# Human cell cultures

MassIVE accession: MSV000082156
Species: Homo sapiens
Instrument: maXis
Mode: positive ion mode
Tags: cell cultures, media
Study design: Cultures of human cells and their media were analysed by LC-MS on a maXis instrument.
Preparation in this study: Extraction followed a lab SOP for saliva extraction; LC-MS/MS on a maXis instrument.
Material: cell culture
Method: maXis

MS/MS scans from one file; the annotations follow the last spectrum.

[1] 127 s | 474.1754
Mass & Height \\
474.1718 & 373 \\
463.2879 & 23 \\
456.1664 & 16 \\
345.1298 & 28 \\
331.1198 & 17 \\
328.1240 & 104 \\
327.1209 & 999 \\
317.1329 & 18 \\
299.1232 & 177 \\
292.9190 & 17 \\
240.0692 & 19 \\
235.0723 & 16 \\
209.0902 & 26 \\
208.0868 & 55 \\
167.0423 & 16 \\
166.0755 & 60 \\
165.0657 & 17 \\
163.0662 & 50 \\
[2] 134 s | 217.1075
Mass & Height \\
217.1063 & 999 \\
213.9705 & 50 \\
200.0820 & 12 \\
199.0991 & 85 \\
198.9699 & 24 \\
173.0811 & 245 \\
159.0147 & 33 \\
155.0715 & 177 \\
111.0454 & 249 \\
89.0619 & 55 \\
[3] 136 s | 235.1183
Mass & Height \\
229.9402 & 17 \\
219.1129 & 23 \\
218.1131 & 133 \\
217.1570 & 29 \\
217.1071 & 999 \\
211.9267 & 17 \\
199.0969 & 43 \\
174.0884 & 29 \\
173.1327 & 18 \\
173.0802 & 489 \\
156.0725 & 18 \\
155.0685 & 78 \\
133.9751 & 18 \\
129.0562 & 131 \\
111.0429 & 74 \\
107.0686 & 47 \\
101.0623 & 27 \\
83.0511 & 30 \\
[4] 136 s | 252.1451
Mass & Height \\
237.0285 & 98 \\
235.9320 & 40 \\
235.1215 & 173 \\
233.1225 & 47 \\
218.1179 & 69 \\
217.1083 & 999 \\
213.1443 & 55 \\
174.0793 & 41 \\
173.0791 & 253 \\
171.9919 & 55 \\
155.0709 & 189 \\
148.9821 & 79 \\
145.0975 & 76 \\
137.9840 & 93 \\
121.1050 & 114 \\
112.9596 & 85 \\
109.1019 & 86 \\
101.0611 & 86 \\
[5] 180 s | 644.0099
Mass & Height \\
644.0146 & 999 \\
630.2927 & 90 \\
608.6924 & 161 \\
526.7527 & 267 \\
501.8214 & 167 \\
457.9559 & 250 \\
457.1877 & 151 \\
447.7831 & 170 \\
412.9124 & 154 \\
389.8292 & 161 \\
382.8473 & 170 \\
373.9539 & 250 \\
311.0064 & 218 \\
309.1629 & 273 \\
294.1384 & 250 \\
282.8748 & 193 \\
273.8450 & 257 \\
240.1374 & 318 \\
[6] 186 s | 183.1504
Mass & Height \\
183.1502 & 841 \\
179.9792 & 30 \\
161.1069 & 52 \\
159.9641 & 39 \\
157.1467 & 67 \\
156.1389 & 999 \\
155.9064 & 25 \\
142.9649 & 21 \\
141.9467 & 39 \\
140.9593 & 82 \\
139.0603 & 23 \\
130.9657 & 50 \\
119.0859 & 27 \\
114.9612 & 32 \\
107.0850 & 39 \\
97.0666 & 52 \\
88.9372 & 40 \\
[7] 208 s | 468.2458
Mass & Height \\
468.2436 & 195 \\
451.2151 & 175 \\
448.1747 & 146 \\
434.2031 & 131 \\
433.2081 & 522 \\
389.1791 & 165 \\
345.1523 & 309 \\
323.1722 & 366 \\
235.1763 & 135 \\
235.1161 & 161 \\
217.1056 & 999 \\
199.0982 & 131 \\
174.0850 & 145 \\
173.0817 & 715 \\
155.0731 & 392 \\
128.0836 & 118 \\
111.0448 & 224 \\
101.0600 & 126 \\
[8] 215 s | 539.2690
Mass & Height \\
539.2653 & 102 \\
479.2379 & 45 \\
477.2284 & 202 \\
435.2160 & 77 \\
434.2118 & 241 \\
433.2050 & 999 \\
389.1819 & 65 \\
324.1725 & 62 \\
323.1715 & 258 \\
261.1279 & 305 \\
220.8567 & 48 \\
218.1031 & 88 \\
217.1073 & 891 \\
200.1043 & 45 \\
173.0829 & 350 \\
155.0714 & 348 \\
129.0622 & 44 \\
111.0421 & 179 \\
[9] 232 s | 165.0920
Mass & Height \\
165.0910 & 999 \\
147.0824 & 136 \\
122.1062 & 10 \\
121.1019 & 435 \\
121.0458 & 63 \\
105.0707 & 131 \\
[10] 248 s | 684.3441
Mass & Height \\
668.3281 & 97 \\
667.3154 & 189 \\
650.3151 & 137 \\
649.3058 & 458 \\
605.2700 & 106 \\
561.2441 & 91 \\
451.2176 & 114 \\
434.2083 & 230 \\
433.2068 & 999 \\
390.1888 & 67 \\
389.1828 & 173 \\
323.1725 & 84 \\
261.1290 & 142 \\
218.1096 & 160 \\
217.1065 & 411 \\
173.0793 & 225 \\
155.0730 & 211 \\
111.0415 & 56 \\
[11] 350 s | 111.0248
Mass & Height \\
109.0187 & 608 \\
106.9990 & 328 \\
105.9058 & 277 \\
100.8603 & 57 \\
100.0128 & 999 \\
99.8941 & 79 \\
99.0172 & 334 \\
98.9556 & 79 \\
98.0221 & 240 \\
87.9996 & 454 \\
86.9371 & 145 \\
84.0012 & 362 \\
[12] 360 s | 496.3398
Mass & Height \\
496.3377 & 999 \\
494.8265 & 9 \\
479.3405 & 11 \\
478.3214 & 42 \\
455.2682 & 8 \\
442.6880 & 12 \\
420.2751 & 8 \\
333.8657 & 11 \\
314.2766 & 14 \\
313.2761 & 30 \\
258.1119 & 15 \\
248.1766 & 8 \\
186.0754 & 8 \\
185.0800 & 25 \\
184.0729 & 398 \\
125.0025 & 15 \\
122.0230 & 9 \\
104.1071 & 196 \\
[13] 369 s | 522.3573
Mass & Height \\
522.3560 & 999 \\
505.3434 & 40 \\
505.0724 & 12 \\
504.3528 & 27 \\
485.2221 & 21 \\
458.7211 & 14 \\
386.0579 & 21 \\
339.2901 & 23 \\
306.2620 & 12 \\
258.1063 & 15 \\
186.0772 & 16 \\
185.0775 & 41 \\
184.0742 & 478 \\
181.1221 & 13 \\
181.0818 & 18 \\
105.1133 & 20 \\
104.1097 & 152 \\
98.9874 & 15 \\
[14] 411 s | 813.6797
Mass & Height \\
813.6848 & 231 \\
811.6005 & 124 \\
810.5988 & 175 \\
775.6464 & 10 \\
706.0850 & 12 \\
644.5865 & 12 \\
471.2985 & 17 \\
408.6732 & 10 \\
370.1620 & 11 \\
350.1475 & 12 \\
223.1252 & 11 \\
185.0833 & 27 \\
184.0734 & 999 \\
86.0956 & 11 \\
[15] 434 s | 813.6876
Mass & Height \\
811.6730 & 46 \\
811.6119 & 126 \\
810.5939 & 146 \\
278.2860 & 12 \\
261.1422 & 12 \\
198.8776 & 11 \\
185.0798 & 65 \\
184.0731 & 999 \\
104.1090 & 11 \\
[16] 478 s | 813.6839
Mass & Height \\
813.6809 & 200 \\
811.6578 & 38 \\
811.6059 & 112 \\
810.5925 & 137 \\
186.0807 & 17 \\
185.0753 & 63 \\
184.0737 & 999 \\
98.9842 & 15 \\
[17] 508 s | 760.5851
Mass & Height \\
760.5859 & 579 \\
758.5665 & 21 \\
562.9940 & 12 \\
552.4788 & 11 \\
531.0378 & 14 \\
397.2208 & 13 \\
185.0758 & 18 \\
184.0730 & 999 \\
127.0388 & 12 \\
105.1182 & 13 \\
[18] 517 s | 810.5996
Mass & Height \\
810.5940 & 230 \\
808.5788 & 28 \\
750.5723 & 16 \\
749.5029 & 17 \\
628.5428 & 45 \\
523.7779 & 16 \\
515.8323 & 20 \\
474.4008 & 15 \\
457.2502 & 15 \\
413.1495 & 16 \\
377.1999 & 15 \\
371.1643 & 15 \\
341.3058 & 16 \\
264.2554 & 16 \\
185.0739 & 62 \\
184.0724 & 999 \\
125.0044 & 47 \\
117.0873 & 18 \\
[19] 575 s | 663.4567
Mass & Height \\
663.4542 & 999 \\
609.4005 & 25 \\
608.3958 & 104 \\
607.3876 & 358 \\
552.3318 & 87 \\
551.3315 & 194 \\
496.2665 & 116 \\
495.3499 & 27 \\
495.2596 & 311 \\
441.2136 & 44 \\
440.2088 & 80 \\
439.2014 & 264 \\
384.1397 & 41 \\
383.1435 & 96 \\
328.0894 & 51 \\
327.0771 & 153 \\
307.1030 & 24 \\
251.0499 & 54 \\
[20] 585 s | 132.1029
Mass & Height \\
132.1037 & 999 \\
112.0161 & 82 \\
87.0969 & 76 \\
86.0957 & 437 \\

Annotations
1 (474.1754): Neutral formula C20H23N7O7 ([M+H]+); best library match Folinic acid, SMILES N=c1nc(O)c2c([nH]1)NCC(CNc1ccc(C(=O)NC(CCC(=O)O)C(=O)O)cc1)N2C=O. (Organoheterocyclic compounds > Pteridines and derivatives).
Assigned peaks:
  474.1718: C20H24N7O7+ precursor
  208.0868: C13H10N3+
  165.0657: C8H9N2O2+
2 (217.1075): Composition C10H17O5+; not identified further.
Assigned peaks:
  217.1063: C10H17O5+ precursor
  199.0991: C10H15O4+ loss of H2O
  173.0811: C8H13O4+ loss of C2H4O
  155.0715: C8H11O3+ loss of C2H6O2
  111.0454: C6H7O2+
  89.0619: C4H9O2+
3 (235.1183): C10H19O6+; most likely C10H18O6 as [M+H]+. No structure assigned.
Assigned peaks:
  217.1071: C10H17O5+ loss of H2O
  199.0969: C10H15O4+ loss of 2 H2O
  173.0802: C8H13O4+ loss of C2H6O2
  129.0562: C6H9O3+
  111.0429: C6H7O2+
Ranked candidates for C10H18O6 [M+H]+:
  bis(2-hydroxyethyl) hexanedioate, O=C(CCCCC(=O)OCCO)OCCO 0.26
  6-[2-(2-hydroxyethoxy)ethoxy]-6-oxohexanoic acid, O=C(O)CCCCC(=O)OCCOCCO 0.13
  not listed 0.61
4 (252.1451): Composition C10H22NO6+; not identified further. Another ion of the same compound would help confirm this.
Assigned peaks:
  217.1083: C10H17O5+ loss of H2O + NH3
  155.0709: C8H11O3+ loss of C2H11NO3
  109.1019: C8H13+
  101.0611: C5H9O2+
5 (644.0099): Unassigned.
6 (183.1504): C10H19N2O+; most likely C10H18N2O as [M+H]+. No structure assigned.
Assigned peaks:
  183.1502: C10H19N2O+ precursor
  156.1389: C9H18NO+ loss of HCN
  97.0666: C6H9O+ loss of C4H10N2
7 (468.2458): Composition C20H38NO11+; not identified further. Likely class: Carboxylic acids and derivatives.
Assigned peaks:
  468.2436: C20H38NO11+ precursor
  451.2151: C20H35O11+ loss of NH3
  434.2031: C19H32NO10+ loss of CH6O
  433.2081: C20H33O10+ loss of H2O + NH3
  389.1791: C18H29O9+ loss of C2H9NO2
  323.1722: C14H27O8+
  235.1161: C10H19O6+
  217.1056: C10H17O5+
  199.0982: C10H15O4+
  173.0817: C8H13O4+
  111.0448: C6H7O2+
  101.0600: C5H9O2+
8 (539.2690): C24H43O13+; most likely C24H42O13 as [M+H]+. No structure assigned. Likely class: Carboxylic acids and derivatives.
Assigned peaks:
  433.2050: C20H33O10+
  389.1819: C18H29O9+
  323.1715: C14H27O8+
  261.1279: C19H17O+
  217.1073: C10H17O5+
  173.0829: C8H13O4+
  155.0714: C8H11O3+
Ranked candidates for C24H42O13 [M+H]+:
  O=C(CCCCC(=O)OCCOCCOC(=O)CCCCC(=O)OCCOCCO)OCCOCCO (in silico) 0.13
  not listed 0.87
9 (165.0920): Composition C10H13O2+; not identified further.
Assigned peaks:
  165.0910: C10H13O2+ precursor
  147.0824: C10H11O+ loss of H2O
  121.1019: C9H13+ loss of CO2
  105.0707: C8H9+ loss of C2H4O2
10 (684.3441): Composition C30H54NO16+; not identified further. Likely class: Carboxylic acids and derivatives.
Assigned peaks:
  667.3154: C30H51O16+ loss of NH3
  649.3058: C30H49O15+ loss of H2O + NH3
  561.2441: C22H41O16+
  451.2176: C20H35O11+
  433.2068: C20H33O10+
  389.1828: C18H29O9+
  323.1725: C14H27O8+
  261.1290: C19H17O+
  217.1065: C10H17O5+
11 (111.0248): Unassigned.
12 (496.3398): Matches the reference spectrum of LPC 16:0: C24H50NO7P, ion [M+H]+. Compound class: lysophosphatidylcholine.
Assigned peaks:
  496.3377: C24H51NO7P+ precursor
  313.2761: C19H37O3+
  184.0729: C5H15NO4P+
  104.1071: C5H14NO+
13 (522.3573): Composition C26H53NO7P+; not identified further. Likely class: Glycerophospholipids.
Assigned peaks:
  522.3560: C26H53NO7P+ precursor
  339.2901: C21H39O3+
  184.0742: C5H15NO4P+
14 (813.6797): C47H94N2O6P+; most likely C47H93N2O6P as [M+H]+. No structure assigned. Likely class: Sphingolipids.
Assigned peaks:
  813.6848: C47H94N2O6P+ precursor
  184.0734: C5H15NO4P+
15 (813.6876): Level 3: SM 42:2;O2 | C47H93N2O6P | [M+H]+.
Assigned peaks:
  184.0731: C5H15NO4P+
16 (813.6839): C47H94N2O6P+; most likely C47H93N2O6P as [M+H]+. No structure assigned. Likely class: Sphingolipids.
Assigned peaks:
  813.6809: C47H94N2O6P+ precursor
  184.0737: C5H15NO4P+
17 (760.5851): C42H83NO8P+; most likely C42H82NO8P as [M+H]+. No structure assigned. Likely class: Glycerophospholipids.
Assigned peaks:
  760.5859: C42H83NO8P+ precursor
  184.0730: C5H15NO4P+
18 (810.5996): C46H85NO8P+; most likely C46H84NO8P as [M+H]+. No structure assigned. Likely class: Glycerophospholipids.
Assigned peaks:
  184.0724: C5H15NO4P+
19 (663.4567): Composition C42H64O4P+; not identified further. Likely class: Organic phosphoric acids and derivatives.
Assigned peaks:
  663.4542: C42H64O4P+ precursor
  607.3876: C38H56O4P+ loss of C4H8
  551.3315: C34H48O4P+
  439.2014: C26H32O4P+
  383.1435: C22H24O4P+
  327.0771: C18H16O4P+
20 (132.1029): C6H14NO2+; most likely C6H13NO2 as [M+H]+. No structure assigned. Likely class: Carboxylic acids and derivatives.
Assigned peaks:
  132.1037: C6H14NO2+ precursor
  86.0957: C5H12N+ loss of CH2O2
Ranked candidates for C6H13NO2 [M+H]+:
  Isoleucine, CCC(C)C(N)C(=O)O 0.30
  Leucine, CC(C)CC(N)C(=O)O 0.05
  not listed 0.65
